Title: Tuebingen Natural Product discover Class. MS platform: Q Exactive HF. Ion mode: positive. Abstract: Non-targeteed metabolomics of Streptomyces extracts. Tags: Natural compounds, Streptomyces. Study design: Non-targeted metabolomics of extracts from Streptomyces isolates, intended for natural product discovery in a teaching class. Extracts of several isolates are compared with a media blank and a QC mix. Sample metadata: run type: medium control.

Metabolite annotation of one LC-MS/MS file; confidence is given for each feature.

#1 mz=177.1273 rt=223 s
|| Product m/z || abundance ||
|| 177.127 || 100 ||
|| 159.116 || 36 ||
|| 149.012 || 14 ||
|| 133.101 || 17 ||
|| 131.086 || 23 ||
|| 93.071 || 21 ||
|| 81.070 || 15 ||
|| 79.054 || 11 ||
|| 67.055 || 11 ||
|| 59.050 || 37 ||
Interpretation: The ion is C12H17O+. Confidence 1.00.
Peak formulas, by exact mass: m/z 177.127 precursor; m/z 159.116 C12H15+ loss of H2O; m/z 133.101 C10H13+ loss of C2H4O; m/z 131.086 C10H11+ loss of C2H6O; m/z 93.071 C7H9+ loss of C5H8O; m/z 81.070 C6H9+ loss of C6H8O; m/z 79.054 C6H7+ loss of C6H10O; m/z 67.055 C5H7+ loss of C7H10O; m/z 59.050 C3H7O+ loss of C9H10

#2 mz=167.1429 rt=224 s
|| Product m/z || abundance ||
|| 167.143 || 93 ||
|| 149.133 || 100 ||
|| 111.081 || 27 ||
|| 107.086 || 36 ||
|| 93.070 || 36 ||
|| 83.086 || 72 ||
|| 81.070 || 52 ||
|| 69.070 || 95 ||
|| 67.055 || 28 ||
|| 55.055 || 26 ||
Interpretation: Level 3: related to the [M+H-2H2O]+ ion of 10-Hydroxydecanoic acid, O=C(O)CCCCCCCCCO, with +CH2 (+14.0157 Da). That gives C11H19O+. Likely change: one more CH2 (methylated form or homolog). Treat the relationship as a lead only.
Peak formulas, by exact mass: m/z 167.143 precursor; m/z 149.133 C11H17+ loss of H2O; m/z 111.081 C7H11O+ loss of C4H8; m/z 107.086 C8H11+ loss of C3H8O; m/z 93.070 C7H9+ loss of C4H10O; m/z 83.086 C6H11+ loss of C5H8O; m/z 81.070 C6H9+ loss of C5H10O; m/z 69.070 C5H9+ loss of C6H10O; m/z 67.055 C5H7+ loss of C6H12O; m/z 55.055 C4H7+ loss of C7H12O

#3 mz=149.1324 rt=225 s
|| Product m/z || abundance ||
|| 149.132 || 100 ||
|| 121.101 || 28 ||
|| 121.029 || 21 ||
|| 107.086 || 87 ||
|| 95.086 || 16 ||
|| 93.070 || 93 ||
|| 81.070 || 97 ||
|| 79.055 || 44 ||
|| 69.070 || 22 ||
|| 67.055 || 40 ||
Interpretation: The ion is C11H17+. Confidence 1.00.
Peak formulas, by exact mass: m/z 149.132 precursor; m/z 121.101 C9H13+ loss of C2H4; m/z 107.086 C8H11+ loss of C3H6; m/z 95.086 C7H11+ loss of C4H6; m/z 93.070 C7H9+ loss of C4H8; m/z 81.070 C6H9+ loss of C5H8; m/z 79.055 C6H7+ loss of C5H10; m/z 69.070 C5H9+ loss of C6H8; m/z 67.055 C5H7+ loss of C6H10

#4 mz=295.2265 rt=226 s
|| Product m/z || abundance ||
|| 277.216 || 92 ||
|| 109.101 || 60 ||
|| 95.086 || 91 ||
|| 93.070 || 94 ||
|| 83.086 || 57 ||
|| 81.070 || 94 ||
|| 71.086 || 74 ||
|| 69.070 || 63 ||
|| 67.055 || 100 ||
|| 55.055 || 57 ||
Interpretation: The ion is C18H31O3+. Confidence 1.00.
Peak formulas, by exact mass: m/z 277.216 C18H29O2+ loss of H2O; m/z 109.101 C8H13+ loss of C10H18O3; m/z 95.086 C7H11+; m/z 93.070 C7H9+; m/z 83.086 C6H11+; m/z 81.070 C6H9+; m/z 71.086 C5H11+; m/z 69.070 C5H9+; m/z 67.055 C5H7+; m/z 55.055 C4H7+

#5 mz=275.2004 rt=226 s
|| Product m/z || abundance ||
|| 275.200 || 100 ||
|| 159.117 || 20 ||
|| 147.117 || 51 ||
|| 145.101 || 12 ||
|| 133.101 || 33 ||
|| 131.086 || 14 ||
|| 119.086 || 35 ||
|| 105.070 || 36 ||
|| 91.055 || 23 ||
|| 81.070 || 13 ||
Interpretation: The ion is C18H27O2+. Confidence 1.00.
Peak formulas, by exact mass: m/z 275.200 precursor; m/z 159.117 C12H15+ loss of C6H12O2; m/z 147.117 C11H15+ loss of C7H12O2; m/z 145.101 C11H13+ loss of C7H14O2; m/z 133.101 C10H13+ loss of C8H14O2; m/z 131.086 C10H11+ loss of C8H16O2; m/z 119.086 C9H11+ loss of C9H16O2; m/z 105.070 C8H9+ loss of C10H18O2; m/z 91.055 C7H7+ loss of C11H20O2; m/z 81.070 C6H9+ loss of C12H18O2

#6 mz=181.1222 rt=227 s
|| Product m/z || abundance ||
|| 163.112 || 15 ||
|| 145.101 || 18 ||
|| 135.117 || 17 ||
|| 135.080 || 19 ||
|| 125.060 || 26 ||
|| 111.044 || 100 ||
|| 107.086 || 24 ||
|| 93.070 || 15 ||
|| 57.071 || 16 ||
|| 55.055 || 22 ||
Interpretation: C11H17O2+; most likely C11H16O2 as [M+H]+. No structure assigned. Confidence 0.85.
Peak formulas, by exact mass: m/z 163.112 C11H15O+ loss of H2O; m/z 145.101 C11H13+ loss of 2 H2O; m/z 135.117 C10H15+ loss of CH2O2; m/z 135.080 C9H11O+ loss of C2H6O; m/z 125.060 C7H9O2+ loss of C4H8; m/z 111.044 C6H7O2+ loss of C5H10; m/z 107.086 C8H11+ loss of C3H6O2; m/z 93.070 C7H9+ loss of C4H8O2; m/z 57.071 C4H9+ loss of C7H8O2; m/z 55.055 C4H7+ loss of C7H10O2

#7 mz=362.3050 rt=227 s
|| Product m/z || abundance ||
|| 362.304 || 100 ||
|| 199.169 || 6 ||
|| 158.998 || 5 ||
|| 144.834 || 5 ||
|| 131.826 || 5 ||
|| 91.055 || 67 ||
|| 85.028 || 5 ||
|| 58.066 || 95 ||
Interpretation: The ion is C23H40NO2+. Confidence 0.99.
Peak formulas, by exact mass: m/z 362.304 precursor; m/z 199.169 C12H23O2+ loss of C11H17N; m/z 91.055 C7H7+; m/z 85.028 C4H5O2+; m/z 58.066 C3H8N+

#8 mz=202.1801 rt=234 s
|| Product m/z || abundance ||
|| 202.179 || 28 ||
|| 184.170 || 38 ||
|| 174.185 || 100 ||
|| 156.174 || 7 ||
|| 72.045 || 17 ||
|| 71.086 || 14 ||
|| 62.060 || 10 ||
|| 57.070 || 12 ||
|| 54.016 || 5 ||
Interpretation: C11H24NO2+; most likely C11H23NO2 as [M+H]+. No structure assigned. Confidence 0.99.
Candidates for C11H23NO2 [M+H]+, with the chance of each: CCCCCCCCN(C=O)CCO (in silico), p=0.19; something else, p=0.81
Peak formulas, by exact mass: m/z 202.179 precursor; m/z 184.170 C11H22NO+ loss of H2O; m/z 174.185 C10H24NO+ loss of CO; m/z 156.174 C10H22N+ loss of CH2O2; m/z 72.045 C3H6NO+ loss of C8H18O; m/z 71.086 C5H11+ loss of C6H13NO2; m/z 62.060 C2H8NO+ loss of C9H16O; m/z 57.070 C4H9+ loss of C7H15NO2

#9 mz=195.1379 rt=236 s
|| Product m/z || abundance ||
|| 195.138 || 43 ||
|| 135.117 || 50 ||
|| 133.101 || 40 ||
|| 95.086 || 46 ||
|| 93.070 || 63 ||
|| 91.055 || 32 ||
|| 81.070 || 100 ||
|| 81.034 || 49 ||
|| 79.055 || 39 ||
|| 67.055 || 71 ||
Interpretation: The ion is C12H19O2+. Confidence 1.00.
Peak formulas, by exact mass: m/z 195.138 precursor; m/z 135.117 C10H15+ loss of C2H4O2; m/z 133.101 C10H13+ loss of C2H6O2; m/z 95.086 C7H11+ loss of C5H8O2; m/z 93.070 C7H9+ loss of C5H10O2; m/z 91.055 C7H7+ loss of C5H12O2; m/z 81.070 C6H9+ loss of C6H10O2; m/z 81.034 C5H5O+ loss of C7H14O; m/z 79.055 C6H7+ loss of C6H12O2; m/z 67.055 C5H7+ loss of C7H12O2

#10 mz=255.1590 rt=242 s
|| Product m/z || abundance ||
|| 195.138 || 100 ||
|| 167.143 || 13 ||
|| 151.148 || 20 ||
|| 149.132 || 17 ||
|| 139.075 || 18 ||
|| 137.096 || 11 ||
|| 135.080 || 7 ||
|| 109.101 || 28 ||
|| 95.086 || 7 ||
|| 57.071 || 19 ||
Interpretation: C14H23O4+; most likely C14H22O4 as [M+H]+. No structure assigned. Confidence 0.91.
Peak formulas, by exact mass: m/z 195.138 C12H19O2+ loss of C2H4O2; m/z 167.143 C11H19O+ loss of C3H4O3; m/z 151.148 C11H19+ loss of C3H4O4; m/z 149.132 C11H17+ loss of C3H6O4; m/z 139.075 C8H11O2+ loss of C6H12O2; m/z 137.096 C9H13O+ loss of C5H10O3; m/z 135.080 C9H11O+ loss of C5H12O3; m/z 109.101 C8H13+ loss of C6H10O4; m/z 95.086 C7H11+ loss of C7H12O4; m/z 57.071 C4H9+ loss of C10H14O4

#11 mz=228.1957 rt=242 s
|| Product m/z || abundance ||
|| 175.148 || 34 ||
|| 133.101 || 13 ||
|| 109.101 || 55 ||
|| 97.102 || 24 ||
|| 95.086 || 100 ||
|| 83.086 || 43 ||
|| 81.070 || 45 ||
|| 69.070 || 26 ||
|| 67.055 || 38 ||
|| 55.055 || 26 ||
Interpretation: The ion is C13H26NO2+. Confidence 1.00.
Peak formulas, by exact mass: m/z 175.148 C13H19+ loss of 2 H2O + NH3; m/z 133.101 C10H13+ loss of C3H13NO2; m/z 109.101 C8H13+ loss of C5H13NO2; m/z 97.102 C7H13+ loss of C6H13NO2; m/z 95.086 C7H11+ loss of C6H15NO2; m/z 83.086 C6H11+ loss of C7H15NO2; m/z 81.070 C6H9+ loss of C7H17NO2; m/z 69.070 C5H9+ loss of C8H17NO2; m/z 67.055 C5H7+ loss of C8H19NO2; m/z 55.055 C4H7+ loss of C9H19NO2

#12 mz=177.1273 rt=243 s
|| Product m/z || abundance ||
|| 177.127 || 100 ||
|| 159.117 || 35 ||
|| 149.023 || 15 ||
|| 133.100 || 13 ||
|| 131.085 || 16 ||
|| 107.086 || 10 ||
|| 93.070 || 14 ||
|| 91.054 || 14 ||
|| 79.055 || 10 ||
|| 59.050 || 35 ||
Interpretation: The ion is C12H17O+. Confidence 1.00.
Peak formulas, by exact mass: m/z 177.127 precursor; m/z 159.117 C12H15+ loss of H2O; m/z 133.100 C10H13+ loss of C2H4O; m/z 131.085 C10H11+ loss of C2H6O; m/z 107.086 C8H11+ loss of C4H6O; m/z 93.070 C7H9+ loss of C5H8O; m/z 91.054 C7H7+ loss of C5H10O; m/z 79.055 C6H7+ loss of C6H10O; m/z 59.050 C3H7O+ loss of C9H10
